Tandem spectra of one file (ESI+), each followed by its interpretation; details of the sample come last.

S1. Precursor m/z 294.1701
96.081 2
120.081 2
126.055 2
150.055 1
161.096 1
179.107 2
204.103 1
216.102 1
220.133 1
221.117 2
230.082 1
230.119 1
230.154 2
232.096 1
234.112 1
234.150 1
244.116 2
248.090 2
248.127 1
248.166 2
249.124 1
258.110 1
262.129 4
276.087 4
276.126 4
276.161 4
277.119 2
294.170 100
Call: Ion formula C16H24NO4+; adduct and structure open. Estimated probability 0.96. RT = 162 s

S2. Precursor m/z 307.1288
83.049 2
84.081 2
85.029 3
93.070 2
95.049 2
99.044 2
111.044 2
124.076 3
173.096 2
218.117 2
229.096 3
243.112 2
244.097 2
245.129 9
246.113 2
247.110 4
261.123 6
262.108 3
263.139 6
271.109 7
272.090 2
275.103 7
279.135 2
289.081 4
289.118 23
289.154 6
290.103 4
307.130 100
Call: Ion formula C15H19N2O5+; adduct and structure open. Estimated probability 1.00. RT = 158 s

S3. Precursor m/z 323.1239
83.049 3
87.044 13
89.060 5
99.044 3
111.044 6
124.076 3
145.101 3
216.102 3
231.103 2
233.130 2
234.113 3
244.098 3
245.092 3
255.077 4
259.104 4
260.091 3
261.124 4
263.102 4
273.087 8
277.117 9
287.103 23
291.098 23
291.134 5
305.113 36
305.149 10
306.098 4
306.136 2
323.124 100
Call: Ion formula C15H19N2O6+; adduct and structure open. Estimated probability 0.99. RT = 172 s

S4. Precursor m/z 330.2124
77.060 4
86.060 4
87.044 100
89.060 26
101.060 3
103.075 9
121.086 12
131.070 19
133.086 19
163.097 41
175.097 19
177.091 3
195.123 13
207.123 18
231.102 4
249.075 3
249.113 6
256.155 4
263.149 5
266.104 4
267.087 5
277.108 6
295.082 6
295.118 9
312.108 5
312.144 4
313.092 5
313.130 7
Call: C13H32NO8+; most likely C13H28O8 as [M+NH4]+. No structure assigned. Estimated probability 0.92. RT = 192 s

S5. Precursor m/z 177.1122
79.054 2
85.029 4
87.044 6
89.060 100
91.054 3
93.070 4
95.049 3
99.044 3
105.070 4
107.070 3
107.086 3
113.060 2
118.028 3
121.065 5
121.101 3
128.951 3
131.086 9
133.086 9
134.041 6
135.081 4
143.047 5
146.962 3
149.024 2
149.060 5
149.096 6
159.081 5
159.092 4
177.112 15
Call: Ion formula C8H17O4+; adduct and structure open. Estimated probability 1.00. RT = 150 s

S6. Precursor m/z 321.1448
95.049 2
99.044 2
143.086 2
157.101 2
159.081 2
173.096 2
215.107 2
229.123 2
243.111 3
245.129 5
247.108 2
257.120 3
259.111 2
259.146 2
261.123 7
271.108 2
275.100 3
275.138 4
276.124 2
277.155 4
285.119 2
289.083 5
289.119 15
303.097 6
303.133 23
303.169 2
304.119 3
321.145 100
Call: Ion formula C16H21N2O5+; adduct and structure open. Estimated probability 1.00. RT = 193 s

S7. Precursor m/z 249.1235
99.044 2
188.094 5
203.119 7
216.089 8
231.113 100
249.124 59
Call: C13H17N2O3+; most likely C13H16N2O3 as [M+H]+. No structure assigned. Estimated probability 0.90. RT = 181 s.
Possible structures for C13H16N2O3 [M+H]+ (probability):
Cc1c(N)c(O)c2c(C)c3n(c2c1O)CCC3O (0.05)
Cc1c(CO)c2c(n1C)C(=O)C=C(N(C)C)C2=O (0.05)
CC1=C(N2CC2)C(=O)C(CCO)=C(N2CC2)C1=O (0.03)
other (0.87)

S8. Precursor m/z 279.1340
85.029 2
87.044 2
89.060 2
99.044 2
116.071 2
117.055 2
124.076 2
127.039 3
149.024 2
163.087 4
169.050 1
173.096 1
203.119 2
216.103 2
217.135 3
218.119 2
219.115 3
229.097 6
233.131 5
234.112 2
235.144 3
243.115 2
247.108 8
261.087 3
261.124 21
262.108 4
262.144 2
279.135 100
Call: Ion formula C14H19N2O4+; adduct and structure open. Estimated probability 0.95. RT = 160 s

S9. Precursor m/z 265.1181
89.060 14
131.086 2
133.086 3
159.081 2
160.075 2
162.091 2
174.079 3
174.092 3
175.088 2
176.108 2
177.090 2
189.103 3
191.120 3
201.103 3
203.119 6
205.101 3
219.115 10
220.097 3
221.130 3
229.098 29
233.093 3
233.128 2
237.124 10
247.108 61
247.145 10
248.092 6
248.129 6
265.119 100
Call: Ion formula C13H17N2O4+; adduct and structure open. Estimated probability 0.99. RT = 177 s

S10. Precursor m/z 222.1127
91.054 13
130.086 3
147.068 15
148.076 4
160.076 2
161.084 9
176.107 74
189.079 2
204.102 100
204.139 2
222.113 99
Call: Ion formula C12H16NO3+; adduct and structure open. Estimated probability 1.00. RT = 155 s

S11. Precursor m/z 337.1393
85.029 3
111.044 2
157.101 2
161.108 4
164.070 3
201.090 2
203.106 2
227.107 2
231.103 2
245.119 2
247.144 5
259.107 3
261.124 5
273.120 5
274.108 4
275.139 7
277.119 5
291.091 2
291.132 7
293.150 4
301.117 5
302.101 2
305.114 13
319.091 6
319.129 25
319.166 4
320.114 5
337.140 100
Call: Ion formula C16H21N2O6+; adduct and structure open. Estimated probability 1.00. RT = 175 s

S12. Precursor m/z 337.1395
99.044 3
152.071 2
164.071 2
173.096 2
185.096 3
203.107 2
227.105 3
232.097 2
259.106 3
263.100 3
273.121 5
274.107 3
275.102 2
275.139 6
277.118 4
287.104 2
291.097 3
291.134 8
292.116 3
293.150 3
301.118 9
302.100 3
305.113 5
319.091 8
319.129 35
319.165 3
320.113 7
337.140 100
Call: C16H21N2O6+; most likely C16H20N2O6 as [M+H]+. No structure assigned. Estimated probability 0.77. RT = 147 s

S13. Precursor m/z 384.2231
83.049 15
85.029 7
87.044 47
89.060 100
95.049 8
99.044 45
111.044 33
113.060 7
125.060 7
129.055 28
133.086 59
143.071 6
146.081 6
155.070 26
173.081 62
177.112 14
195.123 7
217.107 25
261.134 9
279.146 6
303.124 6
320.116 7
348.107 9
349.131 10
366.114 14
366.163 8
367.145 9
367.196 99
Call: C16H34NO9+; most likely C16H30O9 as [M+NH4]+. No structure assigned. Estimated probability 0.93. RT = 191 s.
Possible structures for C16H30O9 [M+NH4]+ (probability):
OCCOCCOCCOCCOCCOC1COC2C(O)COC12 (in silico) (0.17)
other (0.83)

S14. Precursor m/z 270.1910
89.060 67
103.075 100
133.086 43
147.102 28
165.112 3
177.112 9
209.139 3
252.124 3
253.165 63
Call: Best structure, with high confidence: 2,5,8,11,14-Pentaoxahexadecan-16-ol, COCCOCCOCCOCCOCCO (C11H24O6, [M+NH4]+). Class: Organooxygen compounds. Estimated probability 0.95. RT = 195 s.
Possible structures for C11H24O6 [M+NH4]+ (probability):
2,5,8,11,14-Pentaoxahexadecan-16-ol, COCCOCCOCCOCCOCCO (0.95)
other (0.05)

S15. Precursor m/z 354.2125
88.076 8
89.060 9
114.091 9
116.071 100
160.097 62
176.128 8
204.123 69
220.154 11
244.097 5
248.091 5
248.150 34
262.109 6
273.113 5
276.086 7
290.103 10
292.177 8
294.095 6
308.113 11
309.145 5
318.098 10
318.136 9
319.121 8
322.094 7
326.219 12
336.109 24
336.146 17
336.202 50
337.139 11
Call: Ion formula C15H32NO8+; adduct and structure open. Estimated probability 0.97. RT = 189 s

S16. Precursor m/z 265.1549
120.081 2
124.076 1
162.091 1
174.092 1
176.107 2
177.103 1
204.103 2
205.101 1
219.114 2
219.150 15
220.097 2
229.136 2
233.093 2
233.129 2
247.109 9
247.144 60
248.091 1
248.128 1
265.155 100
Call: Ion formula C14H21N2O3+; adduct and structure open. Estimated probability 1.00. RT = 191 s

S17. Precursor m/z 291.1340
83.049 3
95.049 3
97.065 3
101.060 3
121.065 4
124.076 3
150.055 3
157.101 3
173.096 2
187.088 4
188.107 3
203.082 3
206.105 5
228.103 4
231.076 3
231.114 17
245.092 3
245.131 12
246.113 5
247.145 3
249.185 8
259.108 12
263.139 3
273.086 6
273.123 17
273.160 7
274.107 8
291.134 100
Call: Ion formula C15H19N2O4+; adduct and structure open. Estimated probability 0.99. RT = 194 s

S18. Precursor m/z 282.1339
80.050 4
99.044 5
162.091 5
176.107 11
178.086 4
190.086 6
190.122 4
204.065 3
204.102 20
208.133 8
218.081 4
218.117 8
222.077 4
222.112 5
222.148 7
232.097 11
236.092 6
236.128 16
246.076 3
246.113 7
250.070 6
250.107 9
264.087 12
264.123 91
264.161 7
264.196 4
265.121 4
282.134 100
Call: C14H20NO5+; most likely C14H19NO5 as [M+H]+. No structure assigned. Estimated probability 0.94. RT = 190 s

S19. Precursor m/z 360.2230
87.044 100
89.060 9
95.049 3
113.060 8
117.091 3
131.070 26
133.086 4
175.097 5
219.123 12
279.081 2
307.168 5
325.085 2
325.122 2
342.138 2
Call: Ion formula C14H34NO9+; adduct and structure open. This ion alone may not settle the call. Estimated probability 0.92. RT = 182 s

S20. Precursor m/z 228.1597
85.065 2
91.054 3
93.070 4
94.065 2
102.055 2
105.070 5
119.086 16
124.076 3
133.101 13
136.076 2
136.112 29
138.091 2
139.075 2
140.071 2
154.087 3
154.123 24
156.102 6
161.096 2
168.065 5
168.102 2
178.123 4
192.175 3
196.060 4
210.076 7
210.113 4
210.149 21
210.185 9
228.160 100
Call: C12H22NO3+; most likely C12H21NO3 as [M+H]+. No structure assigned. Estimated probability 0.95. RT = 187 s

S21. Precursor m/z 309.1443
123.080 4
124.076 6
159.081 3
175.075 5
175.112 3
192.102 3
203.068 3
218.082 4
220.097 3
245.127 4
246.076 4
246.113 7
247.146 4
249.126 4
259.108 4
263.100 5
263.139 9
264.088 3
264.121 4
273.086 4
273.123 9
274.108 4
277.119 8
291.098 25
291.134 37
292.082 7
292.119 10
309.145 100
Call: Ion formula C15H21N2O5+; adduct and structure open. Estimated probability 1.00. RT = 178 s

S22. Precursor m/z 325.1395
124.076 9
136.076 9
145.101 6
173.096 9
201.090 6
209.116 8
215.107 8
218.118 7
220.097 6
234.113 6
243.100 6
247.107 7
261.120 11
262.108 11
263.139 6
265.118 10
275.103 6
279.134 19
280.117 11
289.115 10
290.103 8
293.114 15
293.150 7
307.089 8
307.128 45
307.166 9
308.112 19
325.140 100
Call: Ion formula C15H21N2O6+; adduct and structure open. Estimated probability 0.99. RT = 182 s

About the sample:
Source given for the study: environmental samples
MS platform: Q Exactive
Material: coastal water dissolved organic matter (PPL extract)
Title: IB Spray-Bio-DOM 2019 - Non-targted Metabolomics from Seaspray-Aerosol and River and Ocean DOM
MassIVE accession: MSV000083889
